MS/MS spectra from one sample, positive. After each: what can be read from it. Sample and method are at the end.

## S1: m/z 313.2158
{"mz_array": [95.0855, 143.0856, 145.1011, 157.1014, 159.1170, 169.1012, 171.1171, 183.1167, 185.1326, 195.1171, 197.1325, 211.1480, 221.1330, 223.1481, 235.1481, 277.1949, 295.2070, 313.2159], "intensity_array": [1, 17, 1, 26, 4, 2, 2, 3, 1, 1, 3, 2, 1, 1, 1, 2, 1, 100], "assignment": ["C7H11+", "C11H11+ (loss of C10H18O2)", "", "C12H13+ (loss of C9H16O2)", "C12H15+ (loss of C9H14O2)", "C13H13+ (loss of C8H16O2)", "C13H15+ (loss of C8H14O2)", "C14H15+ (loss of C7H14O2)", "C14H17+ (loss of C7H12O2)", "C15H15+ (loss of C6H14O2)", "C15H17+ (loss of C6H12O2)", "C16H19+ (loss of C5H10O2)", "", "C17H19+ (loss of C4H10O2)", "", "C21H25+ (loss of 2 H2O)", "C21H27O+ (loss of H2O)", "C21H29O2+ precursor"]}
-> The ion is C21H29O2+. Confidence 0.95. It comes off at 1131 s.

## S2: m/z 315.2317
{"mz_array": [81.0701, 83.0857, 93.0700, 95.0856, 105.0698, 107.0856, 121.1012, 131.0855, 135.1168, 143.0855, 145.1013, 147.1167, 149.1326, 173.0963, 185.1329, 191.1068, 199.1481, 315.2318], "intensity_array": [9, 14, 17, 12, 5, 20, 12, 5, 6, 4, 7, 7, 33, 6, 5, 8, 6, 100], "assignment": ["C6H9+", "C6H11+", "C7H9+", "C7H11+", "C8H9+", "C8H11+", "C9H13+ (loss of C12H18O2)", "C10H11+ (loss of C11H20O2)", "C10H15+ (loss of C11H16O2)", "C11H11+ (loss of C10H20O2)", "C11H13+ (loss of C10H18O2)", "C11H15+ (loss of C10H16O2)", "C11H17+ (loss of C10H14O2)", "C12H13O+ (loss of C9H18O)", "C14H17+ (loss of C7H14O2)", "C12H15O2+ (loss of C9H16)", "C15H19+ (loss of C6H12O2)", "C21H31O2+ precursor"]}
-> The ion is C21H31O2+. Confidence 0.99. It comes off at 1122 s.

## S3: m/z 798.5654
{"mz_array": [86.0965, 124.9999, 184.0733, 185.0767, 235.0842, 236.0873], "intensity_array": [10, 6, 100, 3, 15, 4], "assignment": ["C5H12N+", "C2H6O4P+", "C5H15NO4P+", "", "C12H13NO4+•", ""]}
-> Lipid PC 36:4;O (C44H80NO9P, [M+H]+); chains and positions are not fixed. Confidence 0.96. It comes off at 1136 s.

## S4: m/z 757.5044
{"mz_array": [81.0702, 93.0700, 95.0857, 107.0858, 109.1014, 176.9925, 184.0736, 185.0766, 186.0781, 195.0031, 235.0846, 563.5012, 585.4872, 598.4914], "intensity_array": [8, 5, 8, 3, 4, 3, 15, 4, 3, 100, 4, 8, 4, 22], "assignment": ["C6H9+", "C7H9+", "C7H11+", "", "C8H13+", "", "C9H12O4+•", "", "", "C3H9NaO6P+", "", "", "", ""]}
-> Ion C39H75NaO10P+, likely [M+Na]+ of C39H75O10P; structure open. Likely class: Glycerophospholipids. Confidence 0.92. It comes off at 1168 s.

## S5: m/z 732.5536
{"mz_array": [81.0701, 83.0858, 85.1012, 95.0855, 97.1012, 109.1013, 123.1172, 591.5348], "intensity_array": [16, 11, 7, 19, 10, 9, 3, 100], "assignment": ["C6H9+", "C6H11+", "C6H13+", "C7H11+", "C7H13+", "C8H13+", "", "C38H71O4+ (loss of C2H8NO4P)"]}
-> PE 35:1, C40H78NO8P, [M+H]+; phosphatidylethanolamine by its class-specific fragments. It comes off at 1141 s.

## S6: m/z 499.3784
{"mz_array": [81.0699, 83.0857, 95.0854, 107.0854, 109.1012, 121.1012, 135.1169, 137.1329, 149.1327, 243.1732, 275.1987, 293.0923, 371.2928, 383.2938, 439.3018, 439.3577, 497.0540, 499.3748], "intensity_array": [5, 4, 9, 6, 7, 7, 6, 4, 25, 4, 5, 4, 9, 30, 6, 100, 4, 6], "assignment": ["C6H9+", "C6H11+", "C7H11+", "C8H11+", "C8H13+", "C9H13+", "C10H15+", "C10H17+", "C11H17+", "", "", "", "C25H39O2+ (loss of C7H12O2)", "C26H39O2+ (loss of C6H12O2)", "", "C30H47O2+ (loss of C2H4O2)", "", "C32H51O4+ precursor"]}
-> The ion is C32H51O4+. Confidence 1.00. It comes off at 1179 s.

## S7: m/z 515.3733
{"mz_array": [95.0857, 109.1014, 159.0808, 161.0964, 173.0963, 175.1119, 185.0963, 187.1121, 199.1120, 201.1276, 215.1436, 267.1746, 285.1851, 285.2212, 293.1898, 303.1955, 419.3310, 455.3526], "intensity_array": [20, 27, 55, 73, 61, 21, 18, 31, 20, 22, 18, 61, 100, 50, 19, 85, 30, 41], "assignment": ["C7H11+", "C8H13+", "C11H11O+", "C11H13O+", "C12H13O+", "C12H15O+", "C13H13O+", "C13H15O+", "C14H15O+", "C14H17O+", "C15H19O+", "C19H23O+", "C19H25O2+", "C20H29O+", "", "C19H27O3+", "C30H43O+ (loss of C2H8O4)", "C30H47O3+ (loss of C2H4O2)"]}
-> The ion is C32H51O5+. Confidence 0.92. It comes off at 1147 s.

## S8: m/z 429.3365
{"mz_array": [81.0701, 83.0857, 93.0699, 95.0856, 107.0855, 121.1012, 125.1325, 133.1011, 145.1012, 147.1168, 149.1326, 159.1169, 199.1480, 213.1637, 283.2416, 365.3208, 393.3151, 411.3257], "intensity_array": [45, 100, 30, 40, 38, 31, 46, 50, 50, 48, 32, 36, 33, 38, 43, 35, 50, 59], "assignment": ["C6H9+", "C6H11+", "C7H9+", "C7H11+", "C8H11+", "C9H13+", "C9H17+", "C10H13+", "C11H13+", "C11H15+", "C11H17+", "C12H15+", "C15H19+", "C16H21+", "", "", "", "C28H43O2+ (loss of H2O)"]}
-> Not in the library, but it fragments like Ergosterol (CC(C)C(C)C=CC(C)C1CCC2C3=CC=C4CC(O)CCC4(C)C3CCC21C) offset by +31.9898 = +O2. 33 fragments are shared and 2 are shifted. Formula C28H44O3, [M+H]+. The formula is firmer than the structure. It comes off at 1139 s.

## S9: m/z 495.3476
{"mz_array": [81.0702, 83.0858, 95.0858, 109.1014, 143.0857, 157.1016, 169.1012, 171.1173, 183.1172, 195.1170, 197.1328, 209.1333, 211.1483, 223.1479, 267.2109, 311.2007, 337.2165, 435.3256], "intensity_array": [22, 25, 24, 17, 20, 23, 24, 26, 29, 23, 19, 20, 23, 18, 22, 62, 27, 100], "assignment": ["C6H9+", "C6H11+", "C7H11+", "C8H13+", "C11H11+", "C12H13+", "C13H13+", "C13H15+", "C14H15+", "C15H15+", "C15H17+", "C16H17+", "C16H19+", "C17H19+", "C20H27+", "C21H27O2+ (loss of C11H20O2)", "C23H29O2+ (loss of C9H18O2)", "C30H43O2+ (loss of C2H4O2)"]}
-> The ion is C32H47O4+. Confidence 0.98. It comes off at 1163 s.
Structure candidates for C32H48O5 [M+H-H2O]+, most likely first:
- Ganoderic Acid X, CC(=O)OC1CC(C(C)CCC=C(C)C(=O)O)C2(C)CC=C3C(=CCC4C3(C)CCC(O)C4(C)C)C12C 0.09
- Ganoderic acid Mf, CC(=O)OC1CCC2(C)C3=CCC4(C)C(C(C)CCC=C(C)C(=O)O)CC(O)C4(C)C3=CCC2C1(C)C 0.05
- none of these 0.86

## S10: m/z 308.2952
{"mz_array": [81.0702, 83.0857, 95.0857, 97.1012, 107.0851, 109.1014, 114.0915, 123.1172, 128.1069, 142.1230, 147.1166, 156.1383, 170.1540, 184.1691, 227.9841, 308.2947], "intensity_array": [5, 5, 9, 4, 3, 5, 12, 3, 13, 5, 3, 3, 3, 3, 2, 100], "assignment": ["C6H9+", "C6H11+", "C7H11+", "C7H13+", "C8H11+", "C8H13+ (loss of C12H25NO)", "C6H12NO+ (loss of C14H26)", "C9H15+ (loss of C11H23NO)", "C7H14NO+ (loss of C13H24)", "C8H16NO+ (loss of C12H22)", "C11H15+ (loss of C9H23NO)", "C9H18NO+ (loss of C11H20)", "C10H20NO+ (loss of C10H18)", "C11H22NO+ (loss of C9H16)", "", "C20H38NO+ precursor"]}
-> Ion C20H38NO+, likely [M+H]+ of C20H37NO; structure open. Confidence 0.85. It comes off at 1149 s.

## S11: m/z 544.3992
{"mz_array": [95.0856, 109.1013, 173.0959, 185.0965, 187.1117, 199.1117, 213.1276, 227.1436, 267.1761, 283.2052, 293.1898, 311.2003, 329.2117, 365.2470, 417.3155, 435.3260, 453.3357, 495.3473], "intensity_array": [12, 13, 17, 10, 11, 18, 13, 11, 15, 17, 37, 100, 12, 14, 35, 91, 12, 55], "assignment": ["C7H11+", "C8H13+", "C12H13O+", "C13H13O+", "C13H15O+", "C14H15O+", "C15H17O+", "C16H19O+", "", "C20H27O+", "C21H25O+", "C21H27O2+", "C21H29O3+", "", "C30H41O+ (loss of C3H13NO4)", "C30H43O2+ (loss of C3H11NO3)", "C30H45O3+ (loss of C3H9NO2)", "C32H47O4+ (loss of CH7NO)"]}
-> Ion C33H54NO5+, likely [M+NH4]+ of C33H50O5; structure open. Confidence 0.96. It comes off at 1133 s.

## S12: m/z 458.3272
{"mz_array": [81.0702, 83.0859, 93.0701, 95.0857, 107.0858, 109.0650, 121.1012, 125.1328, 145.1015, 147.1167, 149.1328, 163.1484, 191.1069, 219.2113, 245.1543, 315.2322, 333.2421], "intensity_array": [3, 8, 4, 5, 5, 11, 3, 4, 4, 4, 22, 4, 12, 6, 6, 100, 4], "assignment": ["", "C6H11+", "C7H9+", "C7H11+", "C8H11+", "C7H9O+", "", "C9H17+", "", "", "C11H17+", "", "C12H15O2+", "C16H27+", "C16H21O2+", "C21H31O2+ (loss of C7H13NO2)", "C21H33O3+ (loss of C7H11NO)"]}
-> The ion is C28H44NO4+. Likely class: Prenol lipids. Confidence 0.97. It comes off at 1161 s.

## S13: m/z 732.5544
{"mz_array": [81.0701, 83.0857, 85.1014, 95.0857, 97.1014, 109.1012, 121.1013, 123.1168, 591.5355], "intensity_array": [13, 11, 6, 18, 7, 9, 5, 5, 100], "assignment": ["C6H9+", "C6H11+", "C6H13+", "C7H11+", "C7H13+", "C8H13+", "C9H13+", "C9H15+", "C38H71O4+ (loss of C2H8NO4P)"]}
-> PE 35:1, C40H78NO8P, [M+H]+; phosphatidylethanolamine by its class-specific fragments. It comes off at 1170 s.

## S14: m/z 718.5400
{"mz_array": [79.0544, 81.0701, 83.0857, 85.1014, 93.0702, 95.0856, 97.1013, 107.0856, 109.1012, 121.1013, 123.1171, 135.1169, 149.1328, 195.0032, 563.5035, 577.5192], "intensity_array": [3, 17, 10, 4, 5, 22, 7, 3, 10, 7, 5, 6, 3, 5, 100, 16], "assignment": ["", "C6H9+", "C6H11+", "C6H13+", "C7H9+", "C7H11+", "C7H13+", "", "C8H13+", "C9H13+", "C9H15+", "C10H15+", "", "", "C36H67O4+ (loss of C3H10NO4P)", "C37H69O4+ (loss of C2H8NO4P)"]}
-> The ion is C39H77NO8P+. Likely class: Glycerophospholipids. Confidence 0.95. It comes off at 1191 s.

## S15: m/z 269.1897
{"mz_array": [83.0857, 111.0805, 119.0856, 143.0856, 145.1012, 157.1013, 159.1169, 169.1013, 171.1169, 183.1168, 185.1324, 195.1165, 199.1479, 209.1330, 213.1272, 213.1630, 227.1795, 269.1899], "intensity_array": [14, 16, 9, 15, 23, 28, 14, 9, 47, 6, 29, 6, 20, 8, 12, 6, 26, 100], "assignment": ["C6H11+ (loss of C13H14O)", "C7H11O+ (loss of C12H14)", "C9H11+ (loss of C10H14O)", "C11H11+ (loss of C8H14O)", "C11H13+ (loss of C8H12O)", "C12H13+ (loss of C7H12O)", "C12H15+ (loss of C7H10O)", "C13H13+ (loss of C6H12O)", "C13H15+ (loss of C6H10O)", "C14H15+ (loss of C5H10O)", "C14H17+ (loss of C5H8O)", "C15H15+ (loss of C4H10O)", "C15H19+ (loss of C4H6O)", "C16H17+ (loss of C3H8O)", "C15H17O+ (loss of C4H8)", "C16H21+ (loss of C3H4O)", "C17H23+ (loss of C2H2O)", "C19H25O+ precursor"]}
-> The ion is C19H25O+. Confidence 1.00. It comes off at 1121 s.

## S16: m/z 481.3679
{"mz_array": [83.0857, 95.0856, 107.0856, 109.1014, 123.1170, 157.1016, 169.1014, 183.1170, 197.1324, 209.1325, 211.1483, 267.2106, 277.1954, 279.2110, 297.2213, 307.2417, 403.3364, 421.3469], "intensity_array": [13, 16, 13, 13, 15, 15, 19, 21, 15, 13, 15, 21, 19, 15, 28, 14, 34, 100], "assignment": ["C6H11+", "C7H11+", "C8H11+", "C8H13+", "C9H15+", "C12H13+", "C13H13+", "C14H15+", "C15H17+", "C16H17+", "C16H19+", "C20H27+", "C21H25+", "C21H27+", "C21H29O+ (loss of C11H20O2)", "C23H31+ (loss of C9H18O3)", "C30H43+ (loss of C2H6O3)", "C30H45O+ (loss of C2H4O2)"]}
-> The ion is C32H49O3+. Confidence 1.00. It comes off at 1169 s.

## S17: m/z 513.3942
{"mz_array": [81.0701, 83.0857, 95.0856, 97.1012, 107.0855, 109.1012, 121.1012, 123.1167, 163.1482, 175.1119, 269.1898, 329.2480, 357.2787, 369.2790, 371.2943, 383.2946, 435.3620, 453.3726], "intensity_array": [11, 17, 18, 12, 21, 17, 21, 10, 18, 11, 10, 11, 22, 61, 19, 48, 11, 100], "assignment": ["C6H9+", "C6H11+", "C7H11+", "C7H13+", "C8H11+", "C8H13+", "C9H13+", "C9H15+", "C12H19+", "C12H15O+", "C19H25O+", "C22H33O2+ (loss of C11H20O2)", "C24H37O2+ (loss of C9H16O2)", "C25H37O2+ (loss of C8H16O2)", "C25H39O2+ (loss of C8H14O2)", "C26H39O2+ (loss of C7H14O2)", "C31H47O+ (loss of C2H6O3)", "C31H49O2+ (loss of C2H4O2)"]}
-> The ion is C33H53O4+. Confidence 0.99. It comes off at 1193 s.

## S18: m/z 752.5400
{"mz_array": [81.0701, 83.0857, 85.1014, 95.0857, 97.1013, 109.1013, 121.1014, 123.1171, 135.1168, 184.0733, 239.2373, 313.2739, 325.2737, 563.5039], "intensity_array": [14, 10, 6, 18, 7, 9, 5, 4, 5, 5, 3, 3, 5, 100], "assignment": ["C6H9+", "C6H11+", "C6H13+", "C7H11+", "C7H13+", "C8H13+", "C9H13+", "", "C10H15+", "", "", "", "C20H37O3+", "C36H67O4+ (loss of C3H12NO6P)"]}
-> Level 3: PG 33:1 | C39H75O10P | [M+NH4]+. It comes off at 1182 s.

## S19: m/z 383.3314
{"mz_array": [81.0701, 83.0858, 95.0856, 107.0858, 109.1014, 125.1327, 133.1013, 145.1014, 147.1171, 149.1327, 151.1118, 159.1172, 163.1123, 239.1798, 241.1945, 257.1904, 365.3197, 383.3316], "intensity_array": [36, 77, 39, 51, 31, 44, 97, 98, 42, 68, 53, 32, 59, 57, 42, 59, 87, 100], "assignment": ["C6H9+", "C6H11+", "C7H11+", "C8H11+", "C8H13+", "C9H17+", "C10H13+", "C11H13+", "C11H15+", "C11H17+", "C10H15O+", "C12H15+", "C11H15O+", "C18H23+ (loss of C9H20O)", "C18H25+ (loss of C9H18O)", "C18H25O+ (loss of C9H18)", "C27H41+ (loss of H2O)", "C27H43O+ precursor"]}
-> The ion is C27H43O+. Confidence 1.00. It comes off at 1139 s.

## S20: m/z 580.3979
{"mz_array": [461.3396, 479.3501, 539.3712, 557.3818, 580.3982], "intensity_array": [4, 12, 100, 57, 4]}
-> The ion is C34H55NNaO5+. Another ion of the same compound would help confirm this. Confidence 0.91. It comes off at 1166 s.

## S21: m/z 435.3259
{"mz_array": [81.0701, 83.0858, 95.0858, 109.1013, 169.1009, 183.1171, 195.1170, 197.1325, 211.1485, 267.2111, 285.1848, 297.1842, 309.1837, 311.2003, 337.2176, 379.2635, 417.3155, 435.3262], "intensity_array": [7, 10, 13, 13, 6, 6, 8, 7, 8, 11, 6, 13, 7, 15, 10, 9, 8, 100], "assignment": ["C6H9+", "C6H11+", "C7H11+", "C8H13+", "C13H13+", "C14H15+", "C15H15+", "C15H17+", "C16H19+", "C20H27+ (loss of C10H16O2)", "C19H25O2+ (loss of C11H18)", "C20H25O2+ (loss of C10H18)", "C21H25O2+ (loss of C9H18)", "C21H27O2+ (loss of C9H16)", "C23H29O2+ (loss of C7H14)", "C26H35O2+ (loss of C4H8)", "C30H41O+ (loss of H2O)", "C30H43O2+ precursor"]}
-> The ion is C30H43O2+. Confidence 0.94. It comes off at 1163 s.

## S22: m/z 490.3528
{"mz_array": [83.0858, 93.0699, 95.0856, 107.0856, 121.1010, 125.1326, 145.1014, 149.1326, 163.1479, 173.0961, 191.1065, 219.2111, 227.1430, 231.1375, 245.1538, 315.2318, 333.2421], "intensity_array": [7, 3, 4, 5, 4, 5, 3, 22, 4, 3, 13, 8, 3, 3, 7, 100, 21], "assignment": ["C6H11+", "", "C7H11+", "C8H11+", "C9H13+", "C9H17+", "", "C11H17+", "C12H19+", "", "C12H15O2+", "C16H27+", "", "", "C16H21O2+", "C21H31O2+ (loss of C8H17NO3)", "C21H33O3+ (loss of C8H15NO2)"]}
-> Formula only (level 4): ion C29H48NO5+; adduct uncertain. It comes off at 1121 s.

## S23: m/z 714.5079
{"mz_array": [79.0547, 81.0701, 83.0858, 93.0700, 95.0856, 107.0852, 109.1012, 119.0854, 120.9659, 121.1014, 123.1169, 133.1012, 135.1168, 147.1172, 164.0082, 263.2378, 573.4868, 599.5035], "intensity_array": [4, 40, 5, 12, 31, 5, 15, 4, 3, 5, 5, 5, 6, 3, 5, 11, 12, 100], "assignment": ["C6H7+", "C6H9+", "C6H11+", "C7H9+", "C7H11+", "C8H11+", "C8H13+", "", "", "C9H13+", "C9H15+", "C10H13+", "C10H15+", "", "", "C18H31O+", "C37H65O4+ (loss of C2H8NO4P)", ""]}
-> The ion is C39H73NO8P+. Likely class: Glycerophospholipids. Confidence 0.96. It comes off at 1193 s.

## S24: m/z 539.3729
{"mz_array": [216.0741, 239.1790, 302.9218, 349.9910, 350.0391, 419.3694, 461.3413, 479.3484, 510.5275, 537.7096, 539.3721], "intensity_array": [2, 2, 2, 2, 2, 11, 4, 21, 2, 2, 100], "assignment": ["", "C18H23+", "", "", "", "C31H47+ (loss of CH5NaO5)", "", "C30H48NaO3+ (loss of C2H4O2)", "", "", "C32H52NaO5+ precursor"]}
-> The ion is C32H52NaO5+. Confidence 0.95. It comes off at 1163 s.

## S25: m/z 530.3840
{"mz_array": [83.0856, 107.0855, 121.1014, 173.0962, 185.0962, 199.1118, 213.1277, 267.1740, 283.2060, 293.1899, 311.1999, 329.2113, 339.2320, 365.2466, 375.3044, 417.3158, 435.3256, 495.3464], "intensity_array": [11, 12, 13, 18, 17, 19, 11, 17, 13, 40, 100, 11, 13, 14, 12, 31, 89, 43], "assignment": ["C6H11+", "C8H11+", "C9H13+", "C12H13O+", "C13H13O+", "C14H15O+", "C15H17O+", "C19H23O+", "C20H27O+", "", "C21H27O2+", "C21H29O3+", "C23H31O2+ (loss of C9H21NO3)", "", "", "C30H41O+ (loss of C2H11NO4)", "C30H43O2+ (loss of C2H9NO3)", "C32H47O4+ (loss of H2O + NH3)"]}
-> Ion C32H52NO5+, likely [M+NH4]+ of C32H48O5; structure open. Confidence 0.92. It comes off at 1138 s.

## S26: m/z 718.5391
{"mz_array": [81.0702, 83.0858, 85.1014, 95.0856, 97.1014, 109.1014, 121.1013, 123.1170, 135.1169, 239.2373, 563.5042, 577.5205], "intensity_array": [15, 9, 6, 19, 6, 10, 6, 5, 5, 3, 100, 10], "assignment": ["C6H9+", "C6H11+", "C6H13+", "C7H11+", "C7H13+", "C8H13+", "C9H13+", "C9H15+", "C10H15+", "", "C36H67O4+ (loss of C3H10NO4P)", "C37H69O4+ (loss of C2H8NO4P)"]}
-> The ion is C39H77NO8P+. Likely class: Glycerophospholipids. Confidence 0.95. It comes off at 1154 s.

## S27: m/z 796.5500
{"mz_array": [86.0966, 120.9662, 124.9999, 136.0735, 184.0736, 234.0506, 585.4872, 796.5479], "intensity_array": [11, 5, 5, 9, 100, 22, 3, 5], "assignment": ["C5H12N+", "", "C2H6O4P+", "", "C5H15NO4P+", "", "", "C44H79NO9P+ precursor"]}
-> Ion C44H79NO9P+, likely [M+H]+ of C44H78NO9P; structure open. Likely class: Glycerophospholipids. Confidence 0.92. It comes off at 1148 s.

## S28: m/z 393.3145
{"mz_array": [83.0858, 95.0857, 109.1012, 143.0856, 157.1015, 209.1322, 221.1318, 227.1437, 239.1433, 241.1586, 249.1640, 251.1793, 267.1742, 291.2112, 305.2258, 313.2158, 375.3043, 393.3134], "intensity_array": [69, 57, 44, 35, 52, 38, 34, 69, 32, 30, 59, 35, 83, 30, 42, 97, 100, 95], "assignment": ["C6H11+", "C7H11+", "C8H13+", "C11H11+", "C12H13+", "C16H17+ (loss of C12H24O)", "C17H17+ (loss of C11H24O)", "C16H19O+ (loss of C12H22)", "C17H19O+ (loss of C11H22)", "C17H21O+ (loss of C11H20)", "C19H21+ (loss of C9H20O)", "C19H23+ (loss of C9H18O)", "C19H23O+ (loss of C9H18)", "C22H27+ (loss of C6H14O)", "C23H29+ (loss of C5H12O)", "", "C28H39+ (loss of H2O)", "C28H41O+ precursor"]}
-> The ion is C28H41O+. Confidence 1.00. It comes off at 1140 s.

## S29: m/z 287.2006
{"mz_array": [83.0860, 87.0444, 111.0808, 119.0857, 145.1014, 156.0935, 157.1016, 159.1171, 171.1170, 173.1328, 183.1167, 185.1328, 187.1487, 197.1324, 203.1438, 209.1328, 251.1803, 287.2007], "intensity_array": [6, 3, 4, 7, 10, 4, 6, 35, 38, 5, 3, 16, 5, 9, 3, 4, 3, 100], "assignment": ["C6H11+", "C4H7O2+", "C7H11O+ (loss of C12H16O)", "C9H11+ (loss of C10H16O2)", "C11H13+ (loss of C8H14O2)", "C12H12+•", "C12H13+ (loss of C7H14O2)", "C12H15+ (loss of C7H12O2)", "C13H15+ (loss of C6H12O2)", "C13H17+ (loss of C6H10O2)", "C14H15+ (loss of C5H12O2)", "C14H17+ (loss of C5H10O2)", "C14H19+ (loss of C5H8O2)", "C15H17+ (loss of C4H10O2)", "C14H19O+ (loss of C5H8O)", "C16H17+ (loss of C3H10O2)", "C19H23+ (loss of 2 H2O)", "C19H27O2+ precursor"]}
-> The ion is C19H27O2+. May be an in-source fragment. Confidence 0.99. It comes off at 1166 s.

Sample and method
Species: Fusarium culmorum
Instrument: Q-Exactive
Preparation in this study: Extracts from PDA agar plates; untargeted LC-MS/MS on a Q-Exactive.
This injection: treatment: monoculture; medium: PDA agar
Title: Fusarium - Serratia Interaction
